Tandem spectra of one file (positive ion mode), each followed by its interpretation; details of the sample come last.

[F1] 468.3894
451.363 / 229 [C24H51O7+]
283.175 / 218 [C12H27O7+]
177.112 / 187
133.086 / 599
99.117 / 68 [C7H15+]
97.101 / 54 [C7H13+]
89.060 / 999
85.101 / 369 [C6H13+]
71.086 / 449 [C5H11+]
57.070 / 493 [C4H9+]
-> Likely formula C24H50O7 ([M+NH4]+, ion C24H54NO7+). (p = 0.99). Elutes at 4.6 min.
Candidates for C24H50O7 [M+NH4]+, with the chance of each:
- Hexaethylene glycol monododecyl ether, CCCCCCCCCCCCOCCOCCOCCOCCOCCOCCO: 56%
- something else: 44%

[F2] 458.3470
315.180 / 933 [C16H27O6+]
165.091 / 488 [C10H13O2+]
149.096 / 250 [C10H13O+]
133.101 / 133 [C10H13+]
133.086 / 530
121.065 / 814 [C8H9O+]
89.060 / 999
85.101 / 346 [C6H13+]
71.086 / 469 [C5H11+]
57.070 / 244 [C4H9+]
-> Ion formula C25H48NO6+; adduct and structure open. (p = 1.00). Elutes at 4.8 min.

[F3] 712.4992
712.500 / 999 [precursor]
694.491 / 125 [C39H68NO9+]
484.291 / 67 [C25H42NO8+]
446.347 / 162 [C24H48NO6+]
162.112 / 75 [C7H16NO3+]
144.102 / 152 [C7H14NO2+]
137.060 / 222 [C8H9O2+]
100.112 / 243 [C6H14N+]
58.066 / 246 [C3H8N+]
55.018 / 71 [C3H3O+]
-> C39H70NO10+ fits the precursor and fragments; [M+H]+ of C39H69NO10. Structure not assigned. Elutes at 5.0 min.

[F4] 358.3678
358.368 / 320 [precursor]
341.211 / 166
340.358 / 999 [C22H46NO+]
322.346 / 98 [C22H44N+]
310.347 / 172 [C21H44N+]
184.889 / 89
95.085 / 180 [C7H11+]
83.086 / 83 [C6H11+]
81.070 / 148 [C6H9+]
60.045 / 887 [C2H6NO+]
-> Likely formula C22H47NO2 ([M+H]+, ion C22H48NO2+). (p = 0.99). Elutes at 5.4 min.

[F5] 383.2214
323.200 / 96 [C22H27O2+]
231.138 / 127 [C15H19O2+]
173.096 / 235 [C12H13O+]
159.081 / 175 [C11H11O+]
157.102 / 85 [C12H13+]
149.096 / 999 [C10H13O+]
145.101 / 174 [C11H13+]
121.101 / 266 [C9H13+]
95.049 / 328 [C6H7O+]
93.070 / 191 [C7H9+]
-> Ion formula C24H31O4+; adduct and structure open. (p = 0.94). Elutes at 5.1 min.

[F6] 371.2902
242.139 / 110 [C12H20NO4+]
200.128 / 999 [C10H18NO3+]
182.118 / 859 [C10H16NO2+]
164.107 / 241 [C10H14NO+]
155.107 / 345 [C9H15O2+]
137.096 / 166 [C9H13O+]
136.112 / 374 [C9H14N+]
95.086 / 99 [C7H11+]
89.060 / 134
71.086 / 98 [C5H11+]
-> Ion formula C20H39N2O4+; adduct and structure open. (p = 1.00). Elutes at 5.0 min.

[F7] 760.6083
760.608 / 999 [precursor]
522.378 / 92 [C30H52NO6+]
474.379 / 267 [C26H52NO6+]
162.113 / 186 [C7H16NO3+]
144.102 / 340 [C7H14NO2+]
105.070 / 86 [C8H9+]
100.112 / 523 [C6H14N+]
93.070 / 79 [C7H9+]
58.066 / 366 [C3H8N+]
55.018 / 167 [C3H3O+]
-> Level 3: DGTS 36:4 | C46H81NO7 | [M+H]+. Only the total of carbons and double bonds is known. Elutes at 5.6 min.

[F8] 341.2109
341.211 / 196 [precursor]
257.153 / 126
229.123 / 132 [C15H17O2+]
191.107 / 286 [C12H15O2+]
189.091 / 176 [C12H13O2+]
151.075 / 999 [C9H11O2+]
133.101 / 147 [C10H13+]
119.086 / 153 [C9H11+]
95.086 / 235 [C7H11+]
93.070 / 134 [C7H9+]
-> Level 3: related to the [M+H]+ ion of 17alpha-Ethinylestradiol-3-methylether, C#CC1(O)CCC2C3CCc4cc(OC)ccc4C3CCC21C, with +CH2O (+30.0106 Da). So [M+H]+ of C22H28O3. The scaffold is a hypothesis. Elutes at 4.8 min.

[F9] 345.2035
345.204 / 383 [precursor]
327.199 / 43
285.182 / 999 [C17H26NaO2+]
133.086 / 107
119.085 / 41 [C9H11+]
109.101 / 57 [C8H13+]
107.085 / 51 [C8H11+]
89.060 / 163
83.010 / 211 [C2H4NaO2+]
81.070 / 52 [C6H9+]
-> Likely formula C19H30O4 ([M+Na]+, ion C19H30NaO4+). (p = 0.95). Elutes at 4.8 min.

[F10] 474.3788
474.380 / 999 [precursor]
236.149 / 109 [C10H22NO5+]
201.131 / 45
167.143 / 90 [C11H19O+]
165.127 / 54 [C11H17O+]
144.102 / 51 [C7H14NO2+]
100.112 / 51 [C6H14N+]
95.086 / 37 [C7H11+]
58.066 / 43 [C3H8N+]
57.070 / 42 [C4H9+]
-> LDGTS 16:0, C26H51NO6, [M+H]+; lyso-DGTS or lyso-DGTA betaine lipid by its class-specific fragments. Elutes at 4.6 min.

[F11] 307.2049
307.205 / 613 [precursor]
198.140 / 423 [C15H18+•]
197.133 / 428 [C15H17+]
183.117 / 999 [C14H15+]
157.101 / 555 [C12H13+]
143.086 / 471 [C11H11+]
133.101 / 566 [C10H13+]
119.086 / 585 [C9H11+]
105.070 / 516 [C8H9+]
95.049 / 571 [C6H7O+]
-> Tentative composition C22H27O+. (p = 0.81). Elutes at 4.4 min.

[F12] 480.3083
340.293 / 100
339.290 / 999 [C21H39O3+]
135.117 / 58 [C10H15+]
121.101 / 73 [C9H13+]
109.101 / 71 [C8H13+]
97.101 / 83 [C7H13+]
95.086 / 112 [C7H11+]
83.086 / 100 [C6H11+]
81.070 / 84 [C6H9+]
69.070 / 101 [C5H9+]
-> [M+H]+ of LPE 18:1, C23H46NO7P (rule-based lipid annotation). The chain is known only by its carbons and double bonds. Elutes at 4.3 min.

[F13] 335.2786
195.123 / 196 [C8H19O5+]
133.086 / 306
131.086 / 165 [C10H11+]
117.070 / 175 [C9H9+]
91.054 / 129 [C7H7+]
89.060 / 999
85.101 / 252 [C6H13+]
81.070 / 106 [C6H9+]
71.086 / 256 [C5H11+]
57.070 / 220 [C4H9+]
-> Likely formula C18H38O5 ([M+H]+, ion C18H39O5+). (p = 0.95). Elutes at 4.4 min.
Candidates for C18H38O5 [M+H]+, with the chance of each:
- 2-[2-[2-(2-decoxyethoxy)ethoxy]ethoxy]ethanol, CCCCCCCCCCOCCOCCOCCOCCO: 49%
- something else: 51%

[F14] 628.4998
177.112 / 163 [C8H17O4+]
133.086 / 441 [C6H13O3+]
117.091 / 43 [C6H13O2+]
89.060 / 999 [C4H9O2+]
87.044 / 36
85.101 / 74 [C6H13+]
73.065 / 65 [C4H9O+]
73.029 / 34
71.086 / 202 [C5H11+]
57.070 / 221 [C4H9+]
-> Likely formula C32H66O10 ([M+NH4]+, ion C32H70NO10+). Likely class: Organooxygen compounds. (p = 0.96). Elutes at 5.4 min.
Candidates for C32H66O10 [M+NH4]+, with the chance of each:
- CCCCCCCCCCCCCCOCCOCCOCCOCCOCCOCCOCCOCCOCCO: 50%
- something else: 50%

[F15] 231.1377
231.139 / 999 [precursor]
216.116 / 48
190.098 / 48 [C12H14O2+•]
189.091 / 147 [C12H13O2+]
185.133 / 60 [C14H17+]
149.071 / 53
148.087 / 49 [C10H12O+•]
137.060 / 63 [C8H9O2+]
123.044 / 57 [C7H7O2+]
111.044 / 59 [C6H7O2+]
-> Ion formula C15H19O2+; adduct and structure open. (p = 0.99). Elutes at 4.4 min.

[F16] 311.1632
311.164 / 860 [precursor]
270.316 / 101
184.889 / 80
177.055 / 171 [C10H9O3+]
161.096 / 999 [C11H13O+]
135.044 / 628 [C8H7O2+]
89.060 / 165
73.029 / 148
69.070 / 36
57.071 / 45
-> Level 3: C20H22O3 | [M+H]+ | Avobenzone or isomer | COc1ccc(C(=O)CC(=O)c2ccc(C(C)(C)C)cc2)cc1. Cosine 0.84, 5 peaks. Elutes at 5.3 min.

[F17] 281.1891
281.189 / 999 [precursor]
197.133 / 275 [C15H17+]
171.117 / 611 [C13H15+]
161.096 / 401 [C11H13O+]
157.102 / 322 [C12H13+]
156.093 / 270 [C12H12+•]
143.085 / 734 [C11H11+]
133.101 / 428 [C10H13+]
119.085 / 474 [C9H11+]
105.070 / 402 [C8H9+]
-> Ion formula C20H25O+; adduct and structure open. (p = 1.00). Elutes at 4.9 min.

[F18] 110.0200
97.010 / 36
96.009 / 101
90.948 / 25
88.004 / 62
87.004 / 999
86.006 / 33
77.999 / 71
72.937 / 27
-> No confident match or formula. Elutes at 4.5 min.

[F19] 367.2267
183.119 / 210
167.143 / 999 [C11H19O+]
119.086 / 260 [C9H11+]
107.086 / 227 [C8H11+]
95.085 / 360 [C7H11+]
95.049 / 285 [C6H7O+]
93.070 / 396 [C7H9+]
83.049 / 987 [C5H7O+]
81.070 / 296 [C6H9+]
67.055 / 248 [C5H7+]
-> Ion formula C24H31O3+; adduct and structure open. (p = 1.00). Elutes at 5.1 min.
Candidates, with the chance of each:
- Drospirenone, CC12CCC(=O)C=C1C1CC1C1C2CCC2(C)C1C1CC1C21CCC(=O)O1 as [M+H]+: 30%
- Megestrol acetate, CC(=O)OC1(C(C)=O)CCC2C3C=C(C)C4=CC(=O)CCC4(C)C3CCC21C as [M+H-H2O]+: 10%
- CC(C)=CCCC1(C)CC=C2COC3C=COC23C1C=COC(=O)C=C(C)C as [M+H-H2O]+: 6%
- Etynodiol diacetate, C#CC1(OC(C)=O)CCC2C3CCC4=CC(OC(C)=O)CCC4C3CCC21C as [M+H-H2O]+: 5%
- something else: 49%

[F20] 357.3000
339.290 / 861 [C21H39O3+]
265.252 / 830 [C18H33O+]
247.242 / 737 [C18H31+]
135.117 / 791 [C10H15+]
121.101 / 999 [C9H13+]
97.101 / 582 [C7H13+]
95.086 / 836 [C7H11+]
83.086 / 816 [C6H11+]
81.070 / 840 [C6H9+]
69.070 / 685 [C5H9+]
-> Ion formula C21H41O4+; adduct and structure open. Likely class: Glycerolipids. (p = 1.00). Elutes at 4.7 min.

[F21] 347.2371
198.140 / 577 [C15H18+•]
183.117 / 999 [C14H15+]
157.101 / 534 [C12H13+]
143.086 / 458 [C11H11+]
121.101 / 541 [C9H13+]
119.086 / 625 [C9H11+]
109.101 / 472 [C8H13+]
105.070 / 467 [C8H9+]
93.070 / 547 [C7H9+]
81.070 / 444 [C6H9+]
-> Tentative composition C25H31O+. (p = 0.59). Elutes at 4.9 min.

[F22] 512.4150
495.388 / 78 [C26H55O8+]
327.201 / 90 [C14H31O8+]
257.247 / 65 [C16H33O2+]
177.112 / 156 [C8H17O4+]
133.086 / 517 [C6H13O3+]
89.060 / 999 [C4H9O2+]
85.101 / 185 [C6H13+]
73.065 / 59 [C4H9O+]
71.086 / 244 [C5H11+]
57.070 / 269 [C4H9+]
-> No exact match. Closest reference: Polidocanol, CCCCCCCCCCCCOCCOCCOCCOCCOCCOCCOCCOCCOCCO ([M+NH4]+ 600.4681), shifted by -88.0524 (-C4H8O2). That gives C26H54O8 ([M+NH4]+). Elutes at 4.9 min.

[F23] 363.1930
363.194 / 999 [precursor]
303.171 / 141 [C20H24NaO+]
195.123 / 242
149.024 / 78 [C8H5O3+]
133.086 / 164
95.086 / 64 [C7H11+]
89.060 / 433
80.948 / 201
71.086 / 83 [C5H11+]
57.070 / 253 [C4H9+]
-> Ion formula C22H28NaO3+; adduct and structure open. This ion alone may not settle the call. (p = 0.98). Elutes at 4.9 min.

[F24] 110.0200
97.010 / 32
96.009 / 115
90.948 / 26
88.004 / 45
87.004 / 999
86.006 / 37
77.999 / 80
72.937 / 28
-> No confident match or formula. Elutes at 4.3 min.

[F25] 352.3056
335.279 / 184 [C18H39O5+]
195.123 / 652 [C8H19O5+]
177.112 / 84
151.097 / 75 [C6H15O4+]
133.086 / 423
107.070 / 88 [C4H11O3+]
89.060 / 999
85.101 / 209 [C6H13+]
71.086 / 203 [C5H11+]
57.070 / 169 [C4H9+]
-> Likely formula C18H38O5 ([M+NH4]+, ion C18H42NO5+). (p = 0.97). Elutes at 4.4 min.
Candidates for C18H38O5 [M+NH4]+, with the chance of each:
- 2-[2-[2-(2-decoxyethoxy)ethoxy]ethoxy]ethanol, CCCCCCCCCCOCCOCCOCCOCCO: 37%
- 2-[2-[2-[2-(8-methylnonoxy)ethoxy]ethoxy]ethoxy]ethanol, CC(C)CCCCCCCOCCOCCOCCOCCO: 5%
- something else: 58%

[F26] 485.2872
449.268 / 42 [C22H42O7P+]
314.278 / 86
313.273 / 999 [C19H37O3+]
155.011 / 122 [C3H8O5P+]
98.985 / 67
95.086 / 75
85.101 / 74
81.070 / 75
71.086 / 95
57.070 / 115
-> Tentative: LPG 16:0 (C22H45O9P, [M+H]+). The spectrum gives chain length, not branching or attachment site. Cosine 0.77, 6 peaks. Elutes at 4.5 min.

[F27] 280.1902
280.190 / 999 [precursor]
224.128 / 272 [C12H18NO3+]
149.024 / 40 [C8H5O3+]
111.117 / 43 [C8H15+]
109.101 / 57 [C8H13+]
95.086 / 102 [C7H11+]
93.070 / 22 [C7H9+]
81.070 / 82 [C6H9+]
69.070 / 20 [C5H9+]
67.055 / 46 [C5H7+]
-> Ion formula C16H26NO3+; adduct and structure open. (p = 0.99). Elutes at 4.4 min.

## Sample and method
Source given for the study: environmental samples
Mass spectrometer: Q Exactive
Preparation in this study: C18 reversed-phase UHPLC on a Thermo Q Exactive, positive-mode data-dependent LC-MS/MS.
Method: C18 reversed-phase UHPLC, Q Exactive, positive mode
Dataset: EMP 500 Metabolomics
Repository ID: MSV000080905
